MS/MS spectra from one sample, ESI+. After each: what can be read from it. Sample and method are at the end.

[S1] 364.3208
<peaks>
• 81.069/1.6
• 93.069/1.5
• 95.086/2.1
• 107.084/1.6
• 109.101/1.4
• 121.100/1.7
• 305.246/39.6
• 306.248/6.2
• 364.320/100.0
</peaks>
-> Ion C23H42NO2+, likely [M]+ of C23H42NO2; structure open. RT = 409 s.
Peak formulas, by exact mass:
  364.320 = C23H42NO2+ (precursor)
  305.246 = C20H33O2+ loss of C3H9N
  107.084 = C8H11+
  95.086 = C7H11+
  81.069 = C6H9+

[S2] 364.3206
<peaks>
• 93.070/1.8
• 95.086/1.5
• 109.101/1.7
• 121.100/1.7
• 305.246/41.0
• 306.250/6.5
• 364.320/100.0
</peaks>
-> Ion C23H42NO2+, likely [M]+ of C23H42NO2; structure open. Class: Organonitrogen compounds. RT = 409 s.
Peak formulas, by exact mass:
  364.320 = C23H42NO2+ (precursor)
  305.246 = C20H33O2+ loss of C3H9N
  109.101 = C8H13+
  93.070 = C7H9+

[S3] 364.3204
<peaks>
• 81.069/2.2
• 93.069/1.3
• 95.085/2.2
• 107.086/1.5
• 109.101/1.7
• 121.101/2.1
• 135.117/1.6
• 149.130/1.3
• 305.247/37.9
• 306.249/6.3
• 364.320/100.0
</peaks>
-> Ion C23H42NO2+, likely [M]+ of C23H42NO2; structure open. RT = 410 s.
Peak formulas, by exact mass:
  364.320 = C23H42NO2+ (precursor)
  305.247 = C20H33O2+ loss of C3H9N
  109.101 = C8H13+
  95.085 = C7H11+
  81.069 = C6H9+

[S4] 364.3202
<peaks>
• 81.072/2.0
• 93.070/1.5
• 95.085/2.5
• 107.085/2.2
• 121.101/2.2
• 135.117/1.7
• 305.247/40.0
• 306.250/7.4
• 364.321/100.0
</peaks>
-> Ion C23H42NO2+, likely [M]+ of C23H42NO2; structure open. RT = 410 s.
Peak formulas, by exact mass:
  364.321 = C23H42NO2+ (precursor)
  305.247 = C20H33O2+ loss of C3H9N
  107.085 = C8H11+
  95.085 = C7H11+

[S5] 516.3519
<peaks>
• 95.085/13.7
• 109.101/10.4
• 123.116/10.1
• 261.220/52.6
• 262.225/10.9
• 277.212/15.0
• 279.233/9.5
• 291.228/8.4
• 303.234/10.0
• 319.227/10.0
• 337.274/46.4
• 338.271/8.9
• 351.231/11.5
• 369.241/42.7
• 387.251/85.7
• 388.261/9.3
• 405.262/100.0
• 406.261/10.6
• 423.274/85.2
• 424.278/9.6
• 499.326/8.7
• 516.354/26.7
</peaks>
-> Ion C27H50NO8+, likely [M+NH4]+ of C27H46O8; structure open. RT = 411 s.
Peak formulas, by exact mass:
  516.354 = C27H50NO8+ (precursor)
  499.326 = C27H47O8+ loss of NH3
  423.274 = C24H39O6+ loss of C3H11NO2
  405.262 = C24H37O5+ loss of C3H13NO3
  387.251 = C24H35O4+ loss of C3H15NO4
  369.241 = C24H33O3+ loss of C3H17NO5
  337.274 = C21H37O3+ loss of C6H13NO5
  261.220 = C18H29O+
  109.101 = C8H13+
  95.085 = C7H11+

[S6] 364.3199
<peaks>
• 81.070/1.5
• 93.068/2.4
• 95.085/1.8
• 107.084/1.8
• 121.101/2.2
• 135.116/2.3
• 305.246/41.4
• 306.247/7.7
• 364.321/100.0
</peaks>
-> Ion C23H42NO2+, likely [M]+ of C23H42NO2; structure open. RT = 412 s.
Peak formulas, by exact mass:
  364.321 = C23H42NO2+ (precursor)
  305.246 = C20H33O2+ loss of C3H9N
  95.085 = C7H11+

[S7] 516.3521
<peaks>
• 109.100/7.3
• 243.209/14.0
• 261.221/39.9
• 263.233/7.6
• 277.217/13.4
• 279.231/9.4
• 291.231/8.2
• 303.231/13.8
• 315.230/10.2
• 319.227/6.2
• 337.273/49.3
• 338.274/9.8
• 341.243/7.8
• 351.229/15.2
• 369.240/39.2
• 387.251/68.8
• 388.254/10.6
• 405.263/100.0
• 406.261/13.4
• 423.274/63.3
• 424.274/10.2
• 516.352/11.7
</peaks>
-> Ion C27H50NO8+, likely [M+NH4]+ of C27H46O8; structure open. RT = 412 s.
Peak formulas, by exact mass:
  516.352 = C27H50NO8+ (precursor)
  423.274 = C24H39O6+ loss of C3H11NO2
  405.263 = C24H37O5+ loss of C3H13NO3
  387.251 = C24H35O4+ loss of C3H15NO4
  369.240 = C24H33O3+ loss of C3H17NO5
  337.273 = C21H37O3+ loss of C6H13NO5
  291.231 = C19H31O2+
  279.231 = C18H31O2+
  261.221 = C18H29O+
  109.100 = C8H13+

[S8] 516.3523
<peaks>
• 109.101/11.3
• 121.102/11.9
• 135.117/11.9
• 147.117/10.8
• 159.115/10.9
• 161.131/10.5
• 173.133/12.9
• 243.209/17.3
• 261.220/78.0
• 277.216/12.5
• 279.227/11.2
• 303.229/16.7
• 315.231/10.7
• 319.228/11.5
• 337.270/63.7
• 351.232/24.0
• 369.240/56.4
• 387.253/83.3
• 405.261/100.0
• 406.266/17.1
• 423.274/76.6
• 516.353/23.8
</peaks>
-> Ion C27H50NO8+, likely [M+NH4]+ of C27H46O8; structure open. RT = 413 s.
Peak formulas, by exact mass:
  516.353 = C27H50NO8+ (precursor)
  423.274 = C24H39O6+ loss of C3H11NO2
  405.261 = C24H37O5+ loss of C3H13NO3
  387.253 = C24H35O4+ loss of C3H15NO4
  369.240 = C24H33O3+ loss of C3H17NO5
  277.216 = C18H29O2+
  261.220 = C18H29O+
  243.209 = C18H27+
  109.101 = C8H13+

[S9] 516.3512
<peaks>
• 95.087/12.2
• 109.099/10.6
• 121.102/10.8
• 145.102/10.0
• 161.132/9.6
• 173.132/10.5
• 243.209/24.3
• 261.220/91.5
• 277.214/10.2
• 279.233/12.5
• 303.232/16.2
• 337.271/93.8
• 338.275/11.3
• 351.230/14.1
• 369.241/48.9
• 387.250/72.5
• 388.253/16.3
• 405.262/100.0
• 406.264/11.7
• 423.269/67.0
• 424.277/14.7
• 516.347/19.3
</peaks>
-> Ion C27H50NO8+, likely [M+NH4]+ of C27H46O8; structure open. RT = 414 s.
Peak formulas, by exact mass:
  516.347 = C27H50NO8+ (precursor)
  405.262 = C24H37O5+ loss of C3H13NO3
  387.250 = C24H35O4+ loss of C3H15NO4
  369.241 = C24H33O3+ loss of C3H17NO5
  337.271 = C21H37O3+ loss of C6H13NO5
  261.220 = C18H29O+
  243.209 = C18H27+

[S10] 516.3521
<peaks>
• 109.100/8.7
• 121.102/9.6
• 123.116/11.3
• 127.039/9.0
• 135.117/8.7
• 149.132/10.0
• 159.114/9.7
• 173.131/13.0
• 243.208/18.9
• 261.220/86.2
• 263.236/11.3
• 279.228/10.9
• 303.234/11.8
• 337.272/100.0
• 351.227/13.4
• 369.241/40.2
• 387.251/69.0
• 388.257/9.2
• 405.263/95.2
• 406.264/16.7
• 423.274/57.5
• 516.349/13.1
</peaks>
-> Ion C27H50NO8+, likely [M+NH4]+ of C27H46O8; structure open. RT = 415 s.
Peak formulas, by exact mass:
  516.349 = C27H50NO8+ (precursor)
  423.274 = C24H39O6+ loss of C3H11NO2
  405.263 = C24H37O5+ loss of C3H13NO3
  387.251 = C24H35O4+ loss of C3H15NO4
  369.241 = C24H33O3+ loss of C3H17NO5
  337.272 = C21H37O3+ loss of C6H13NO5
  263.236 = C18H31O+
  261.220 = C18H29O+
  127.039 = C6H7O3+
  109.100 = C8H13+

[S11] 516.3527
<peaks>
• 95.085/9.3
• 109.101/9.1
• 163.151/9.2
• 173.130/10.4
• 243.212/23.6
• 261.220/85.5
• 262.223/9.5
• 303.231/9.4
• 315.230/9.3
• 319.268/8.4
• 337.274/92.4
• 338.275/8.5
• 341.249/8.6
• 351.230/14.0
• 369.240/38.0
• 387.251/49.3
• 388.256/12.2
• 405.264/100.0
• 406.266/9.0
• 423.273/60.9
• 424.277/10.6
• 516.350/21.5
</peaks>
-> Ion C27H50NO8+, likely [M+NH4]+ of C27H46O8; structure open. RT = 415 s.
Peak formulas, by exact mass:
  516.350 = C27H50NO8+ (precursor)
  423.273 = C24H39O6+ loss of C3H11NO2
  405.264 = C24H37O5+ loss of C3H13NO3
  387.251 = C24H35O4+ loss of C3H15NO4
  369.240 = C24H33O3+ loss of C3H17NO5
  337.274 = C21H37O3+ loss of C6H13NO5
  261.220 = C18H29O+
  109.101 = C8H13+
  95.085 = C7H11+

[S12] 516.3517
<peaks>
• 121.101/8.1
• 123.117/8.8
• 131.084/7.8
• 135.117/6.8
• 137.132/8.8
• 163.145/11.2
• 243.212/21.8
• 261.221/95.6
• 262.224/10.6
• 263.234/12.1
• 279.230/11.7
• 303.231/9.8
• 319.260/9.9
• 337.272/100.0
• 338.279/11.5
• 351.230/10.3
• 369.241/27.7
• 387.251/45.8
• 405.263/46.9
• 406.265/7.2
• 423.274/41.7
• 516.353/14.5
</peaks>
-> Ion C27H50NO8+, likely [M+NH4]+ of C27H46O8; structure open. RT = 416 s.
Peak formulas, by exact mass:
  516.353 = C27H50NO8+ (precursor)
  423.274 = C24H39O6+ loss of C3H11NO2
  405.263 = C24H37O5+ loss of C3H13NO3
  387.251 = C24H35O4+ loss of C3H15NO4
  369.241 = C24H33O3+ loss of C3H17NO5
  337.272 = C21H37O3+ loss of C6H13NO5
  279.230 = C18H31O2+
  261.221 = C18H29O+
  137.132 = C10H17+

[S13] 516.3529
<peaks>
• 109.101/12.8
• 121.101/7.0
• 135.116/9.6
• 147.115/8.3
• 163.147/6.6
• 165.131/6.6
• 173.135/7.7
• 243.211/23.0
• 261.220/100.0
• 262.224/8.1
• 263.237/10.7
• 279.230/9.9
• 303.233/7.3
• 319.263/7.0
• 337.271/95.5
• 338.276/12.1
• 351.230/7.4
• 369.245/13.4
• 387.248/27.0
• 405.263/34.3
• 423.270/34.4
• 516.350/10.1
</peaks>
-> Ion C27H50NO8+, likely [M+NH4]+ of C27H46O8; structure open. RT = 417 s.
Peak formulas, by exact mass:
  516.350 = C27H50NO8+ (precursor)
  405.263 = C24H37O5+ loss of C3H13NO3
  337.271 = C21H37O3+ loss of C6H13NO5
  319.263 = C21H35O2+ loss of C6H15NO6
  279.230 = C18H31O2+
  263.237 = C18H31O+
  261.220 = C18H29O+
  243.211 = C18H27+
  163.147 = C12H19+
  109.101 = C8H13+

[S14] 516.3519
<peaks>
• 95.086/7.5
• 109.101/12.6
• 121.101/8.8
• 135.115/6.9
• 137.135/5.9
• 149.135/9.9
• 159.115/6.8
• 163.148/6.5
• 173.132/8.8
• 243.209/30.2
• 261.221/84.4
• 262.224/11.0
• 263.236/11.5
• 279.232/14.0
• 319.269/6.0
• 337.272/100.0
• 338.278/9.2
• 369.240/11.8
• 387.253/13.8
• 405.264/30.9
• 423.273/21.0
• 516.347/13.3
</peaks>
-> Ion C27H50NO8+, likely [M+NH4]+ of C27H46O8; structure open. RT = 417 s.
Peak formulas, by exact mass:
  516.347 = C27H50NO8+ (precursor)
  423.273 = C24H39O6+ loss of C3H11NO2
  387.253 = C24H35O4+ loss of C3H15NO4
  369.240 = C24H33O3+ loss of C3H17NO5
  337.272 = C21H37O3+ loss of C6H13NO5
  279.232 = C18H31O2+
  263.236 = C18H31O+
  261.221 = C18H29O+
  243.209 = C18H27+
  163.148 = C12H19+
  109.101 = C8H13+

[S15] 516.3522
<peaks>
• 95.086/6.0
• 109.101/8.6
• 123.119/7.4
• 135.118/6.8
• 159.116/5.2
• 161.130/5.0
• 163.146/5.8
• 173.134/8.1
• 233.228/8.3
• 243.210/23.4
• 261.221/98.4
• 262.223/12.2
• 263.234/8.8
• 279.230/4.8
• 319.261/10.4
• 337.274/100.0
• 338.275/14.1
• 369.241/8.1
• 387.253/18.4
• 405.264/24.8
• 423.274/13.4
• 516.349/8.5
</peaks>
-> Ion C27H50NO8+, likely [M+NH4]+ of C27H46O8; structure open. RT = 418 s.
Peak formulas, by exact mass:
  516.349 = C27H50NO8+ (precursor)
  423.274 = C24H39O6+ loss of C3H11NO2
  387.253 = C24H35O4+ loss of C3H15NO4
  369.241 = C24H33O3+ loss of C3H17NO5
  337.274 = C21H37O3+ loss of C6H13NO5
  319.261 = C21H35O2+ loss of C6H15NO6
  279.230 = C18H31O2+
  261.221 = C18H29O+
  243.210 = C18H27+
  159.116 = C12H15+
  109.101 = C8H13+
  95.086 = C7H11+

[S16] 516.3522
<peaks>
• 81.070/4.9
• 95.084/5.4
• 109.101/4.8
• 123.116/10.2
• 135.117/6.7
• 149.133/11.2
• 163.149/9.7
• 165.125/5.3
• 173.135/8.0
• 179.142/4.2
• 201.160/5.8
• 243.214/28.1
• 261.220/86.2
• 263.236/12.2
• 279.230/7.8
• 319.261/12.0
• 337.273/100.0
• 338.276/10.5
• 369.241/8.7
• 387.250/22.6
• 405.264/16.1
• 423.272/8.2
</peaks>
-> Ion C27H50NO8+, likely [M+NH4]+ of C27H46O8; structure open. RT = 419 s.
Peak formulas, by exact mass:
  423.272 = C24H39O6+ loss of C3H11NO2
  405.264 = C24H37O5+ loss of C3H13NO3
  387.250 = C24H35O4+ loss of C3H15NO4
  369.241 = C24H33O3+ loss of C3H17NO5
  337.273 = C21H37O3+ loss of C6H13NO5
  319.261 = C21H35O2+ loss of C6H15NO6
  279.230 = C18H31O2+
  263.236 = C18H31O+
  261.220 = C18H29O+
  179.142 = C12H19O+
  109.101 = C8H13+
  95.084 = C7H11+
  81.070 = C6H9+

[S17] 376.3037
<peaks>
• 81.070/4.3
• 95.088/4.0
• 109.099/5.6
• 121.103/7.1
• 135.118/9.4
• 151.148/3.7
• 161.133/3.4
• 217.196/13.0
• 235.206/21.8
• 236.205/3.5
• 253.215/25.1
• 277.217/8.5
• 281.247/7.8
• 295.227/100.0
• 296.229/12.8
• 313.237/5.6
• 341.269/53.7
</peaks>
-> Ion C20H42NO5+, likely [M+NH4]+ of C20H38O5; structure open. RT = 430 s.
Peak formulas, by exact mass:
  341.269 = C20H37O4+ loss of H2O + NH3
  313.237 = C18H33O4+ loss of C2H9NO
  295.227 = C18H31O3+ loss of C2H11NO2
  281.247 = C18H33O2+ loss of C2H9NO3
  81.070 = C6H9+

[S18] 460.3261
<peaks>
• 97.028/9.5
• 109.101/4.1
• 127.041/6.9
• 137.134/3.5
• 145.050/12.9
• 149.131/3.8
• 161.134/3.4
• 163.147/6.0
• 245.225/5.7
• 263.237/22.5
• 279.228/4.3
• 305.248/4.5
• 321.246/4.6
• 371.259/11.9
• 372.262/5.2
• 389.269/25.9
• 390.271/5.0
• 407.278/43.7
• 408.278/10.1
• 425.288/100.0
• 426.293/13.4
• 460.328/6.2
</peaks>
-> Ion C24H46NO7+, likely [M+NH4]+ of C24H42O7; structure open. RT = 433 s.
Peak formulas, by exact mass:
  460.328 = C24H46NO7+ (precursor)
  425.288 = C24H41O6+ loss of H2O + NH3
  407.278 = C24H39O5+ loss of 2 H2O + NH3
  389.269 = C24H37O4+ loss of H9NO3
  263.237 = C18H31O+ loss of C6H15NO6
  245.225 = C18H29+
  163.147 = C12H19+
  145.050 = C6H9O4+
  109.101 = C8H13+
  97.028 = C5H5O2+

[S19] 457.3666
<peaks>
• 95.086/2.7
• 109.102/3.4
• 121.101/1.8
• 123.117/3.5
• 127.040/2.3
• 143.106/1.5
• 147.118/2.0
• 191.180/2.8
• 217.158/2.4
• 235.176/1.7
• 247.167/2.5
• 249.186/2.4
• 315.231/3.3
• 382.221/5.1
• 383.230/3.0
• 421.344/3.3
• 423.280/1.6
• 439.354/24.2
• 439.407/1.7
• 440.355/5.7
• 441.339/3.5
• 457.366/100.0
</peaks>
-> Ion formula C30H49O3+; adduct and structure open. RT = 444 s.
Candidates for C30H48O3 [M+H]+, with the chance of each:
  0.07 Bryonolic acid, CC1(C(=O)O)CCC2(C)CCC3(C)C4=C(CCC3(C)C2C1)C1(C)CCC(O)C(C)(C)C1CC4
  0.04 Masticadienolic acid, CC(=CCCC(C)C1CCC2(C)C3=CCC4C(C)(C)C(O)CCC4(C)C3CCC12C)C(=O)O
  0.89 something else
Peak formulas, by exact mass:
  457.366 = C30H49O3+ (precursor)
  439.354 = C30H47O2+ loss of H2O
  421.344 = C30H45O+ loss of 2 H2O
  315.231 = C21H31O2+ loss of C9H18O
  217.158 = C15H21O+
  191.180 = C14H23+
  143.106 = C8H15O2+
  95.086 = C7H11+

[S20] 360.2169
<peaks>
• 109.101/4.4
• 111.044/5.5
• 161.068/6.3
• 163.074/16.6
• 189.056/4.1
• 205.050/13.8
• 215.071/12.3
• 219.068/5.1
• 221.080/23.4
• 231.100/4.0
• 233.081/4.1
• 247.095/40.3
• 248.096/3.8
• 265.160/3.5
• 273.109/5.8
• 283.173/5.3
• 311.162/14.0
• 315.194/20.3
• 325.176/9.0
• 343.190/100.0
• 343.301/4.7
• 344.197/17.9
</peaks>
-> Ion C21H30NO4+, likely [M+NH4]+ of C21H26O4; structure open. RT = 447 s.
Peak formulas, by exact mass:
  344.197 = C21H28O4+•
  343.190 = C21H27O4+ loss of NH3
  315.194 = C20H27O3+ loss of CH3NO
  311.162 = C20H23O3+ loss of CH7NO
  247.095 = C14H15O4+ loss of C7H15N
  233.081 = C13H13O4+ loss of C8H17N
  231.100 = C14H15O3+ loss of C7H15NO
  221.080 = C12H13O4+ loss of C9H17N
  205.050 = C11H9O4+ loss of C10H21N
  163.074 = C10H11O2+ loss of C11H19NO2
  111.044 = C6H7O2+
  109.101 = C8H13+

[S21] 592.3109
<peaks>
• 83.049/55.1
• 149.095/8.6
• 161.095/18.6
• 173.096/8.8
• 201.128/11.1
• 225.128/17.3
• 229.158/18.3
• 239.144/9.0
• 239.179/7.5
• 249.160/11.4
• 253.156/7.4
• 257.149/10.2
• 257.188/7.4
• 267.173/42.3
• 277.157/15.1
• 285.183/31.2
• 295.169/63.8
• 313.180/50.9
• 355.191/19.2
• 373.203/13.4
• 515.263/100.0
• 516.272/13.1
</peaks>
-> Ion C31H46NO10+, likely [M+NH4]+ of C31H42O10; structure open. RT = 447 s.
Peak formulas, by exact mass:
  516.272 = C29H40O8+•
  515.263 = C29H39O8+ loss of C2H7NO2
  355.191 = C22H27O4+
  313.180 = C20H25O3+
  295.169 = C20H23O2+
  285.183 = C19H25O2+
  277.157 = C20H21O+
  267.173 = C19H23O+
  257.188 = C18H25O+
  239.179 = C18H23+
  229.158 = C16H21O+
  173.096 = C12H13O+
  161.095 = C11H13O+
  149.095 = C10H13O+
  83.049 = C5H7O+

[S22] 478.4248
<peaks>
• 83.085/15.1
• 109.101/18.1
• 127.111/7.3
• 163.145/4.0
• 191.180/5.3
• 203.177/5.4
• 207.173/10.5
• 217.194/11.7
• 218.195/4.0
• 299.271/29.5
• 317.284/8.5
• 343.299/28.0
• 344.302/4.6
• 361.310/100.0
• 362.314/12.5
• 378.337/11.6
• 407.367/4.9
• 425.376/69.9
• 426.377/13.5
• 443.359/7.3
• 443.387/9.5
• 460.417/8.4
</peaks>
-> Ion C30H56NO3+, likely [M+NH4]+ of C30H52O3; structure open. RT = 448 s.
Peak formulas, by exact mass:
  443.387 = C30H51O2+ loss of H2O + NH3
  425.376 = C30H49O+ loss of 2 H2O + NH3
  407.367 = C30H47+ loss of H9NO3
  378.337 = C24H44NO2+ loss of C6H12O
  361.310 = C24H41O2+ loss of C6H15NO
  317.284 = C22H37O+ loss of C8H19NO2
  217.194 = C16H25+
  207.173 = C14H23O+
  127.111 = C8H15O+
  109.101 = C8H13+
  83.085 = C6H11+

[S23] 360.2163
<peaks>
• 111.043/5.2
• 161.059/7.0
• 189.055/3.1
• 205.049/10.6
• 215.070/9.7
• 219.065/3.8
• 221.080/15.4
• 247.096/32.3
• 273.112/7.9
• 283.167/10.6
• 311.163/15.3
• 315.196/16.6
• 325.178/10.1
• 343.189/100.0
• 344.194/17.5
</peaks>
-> Ion C21H30NO4+, likely [M+NH4]+ of C21H26O4; structure open. RT = 458 s.
Peak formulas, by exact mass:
  343.189 = C21H27O4+ loss of NH3
  325.178 = C21H25O3+ loss of H2O + NH3
  315.196 = C20H27O3+ loss of CH3NO
  311.163 = C20H23O3+ loss of CH7NO
  283.167 = C19H23O2+ loss of C2H7NO2
  273.112 = C16H17O4+ loss of C5H13N
  247.096 = C14H15O4+ loss of C7H15N
  221.080 = C12H13O4+ loss of C9H17N
  215.070 = C13H11O3+ loss of C8H19NO
  205.049 = C11H9O4+ loss of C10H21N
  161.059 = C10H9O2+ loss of C11H21NO2
  111.043 = C6H7O2+

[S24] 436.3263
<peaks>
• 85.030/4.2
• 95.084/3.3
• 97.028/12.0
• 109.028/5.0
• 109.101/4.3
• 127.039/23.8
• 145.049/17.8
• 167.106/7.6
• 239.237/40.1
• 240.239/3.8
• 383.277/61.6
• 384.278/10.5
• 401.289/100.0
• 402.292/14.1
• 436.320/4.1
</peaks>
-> Ion C22H46NO7+, likely [M+NH4]+ of C22H42O7; structure open. RT = 458 s.
Candidates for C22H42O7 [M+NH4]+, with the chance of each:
  0.14 CCCCCCCCCCCCCCCC(=O)OCC1OC(O)C(O)C(O)C1O
  0.86 something else
Peak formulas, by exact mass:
  436.320 = C22H46NO7+ (precursor)
  401.289 = C22H41O6+ loss of H2O + NH3
  383.277 = C22H39O5+ loss of 2 H2O + NH3
  239.237 = C16H31O+ loss of C6H15NO6
  167.106 = C10H15O2+
  145.049 = C6H9O4+
  127.039 = C6H7O3+
  109.101 = C8H13+
  109.028 = C6H5O2+
  97.028 = C5H5O2+

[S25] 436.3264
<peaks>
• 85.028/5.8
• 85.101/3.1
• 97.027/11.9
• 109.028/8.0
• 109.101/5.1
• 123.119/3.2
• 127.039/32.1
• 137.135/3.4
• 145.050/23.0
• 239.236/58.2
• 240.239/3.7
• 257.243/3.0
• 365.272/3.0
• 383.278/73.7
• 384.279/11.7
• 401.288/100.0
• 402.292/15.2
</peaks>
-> Ion C22H46NO7+, likely [M+NH4]+ of C22H42O7; structure open. RT = 460 s.
Candidates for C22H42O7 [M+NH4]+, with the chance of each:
  0.15 CCCCCCCCCCCCCCCC(=O)OCC1OC(O)C(O)C(O)C1O
  0.85 something else
Peak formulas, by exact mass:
  401.288 = C22H41O6+ loss of H2O + NH3
  383.278 = C22H39O5+ loss of 2 H2O + NH3
  239.236 = C16H31O+ loss of C6H15NO6
  145.050 = C6H9O4+
  127.039 = C6H7O3+
  109.101 = C8H13+
  109.028 = C6H5O2+
  97.027 = C5H5O2+
  85.028 = C4H5O2+

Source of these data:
Source given for the study: eudicotyledons
Acquired on: Maxis II q-TOF
Preparation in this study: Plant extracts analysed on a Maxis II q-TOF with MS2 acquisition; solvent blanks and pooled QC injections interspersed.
Data set: Various plant parts
